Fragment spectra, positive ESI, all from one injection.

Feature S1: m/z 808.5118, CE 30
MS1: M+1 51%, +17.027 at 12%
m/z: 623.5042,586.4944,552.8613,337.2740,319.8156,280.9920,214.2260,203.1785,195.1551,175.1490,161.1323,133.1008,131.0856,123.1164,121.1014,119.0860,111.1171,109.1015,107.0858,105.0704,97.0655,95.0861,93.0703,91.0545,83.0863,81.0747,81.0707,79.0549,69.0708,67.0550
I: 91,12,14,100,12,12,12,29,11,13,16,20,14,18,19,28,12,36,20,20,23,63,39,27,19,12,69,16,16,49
assignment: -,-,-,C21H37O3+,-,-,-,-,-,C13H19+,C12H17+,C10H13+,C10H11+,C9H15+,C9H13+,C9H11+,C8H15+,C8H13+,C8H11+,C8H9+,C6H9O+,C7H11+,C7H9+,C7H7+,C6H11+,-,C6H9+,C6H7+,C5H9+,C5H7+
Interpretation: Lipid: PS 38:6 (C44H74NO10P, [M+H]+). Only the total of carbons and double bonds is known. Retention time: 2.4 min.

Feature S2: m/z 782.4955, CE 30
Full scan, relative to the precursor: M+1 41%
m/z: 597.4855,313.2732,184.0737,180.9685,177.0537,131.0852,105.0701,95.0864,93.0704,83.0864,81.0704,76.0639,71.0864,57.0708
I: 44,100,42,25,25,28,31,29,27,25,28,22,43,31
assignment: -,-,-,-,-,C10H11+,C8H9+,C7H11+,C7H9+,C6H11+,C6H9+,-,C5H11+,C4H9+
Interpretation: Lipid: PS 36:5 (C42H72NO10P, [M+H]+). Retention time: 2.4 min.

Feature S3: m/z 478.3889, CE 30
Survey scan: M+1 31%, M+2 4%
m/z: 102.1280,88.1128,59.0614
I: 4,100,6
assignment: -,C5H14N+,-
Interpretation: The ion is C29H52NO4+. Retention time: 2.4 min.

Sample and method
Organism: Homo sapiens
MS platform: Thermo Q Exactive Orbitrap
This injection: clinical group: MSUD after liver transplant; extract: methanol; method: reversed-phase C18, positive mode; material: whole blood; sample source: Whole blood; disease state: MSUD with transplant
Title: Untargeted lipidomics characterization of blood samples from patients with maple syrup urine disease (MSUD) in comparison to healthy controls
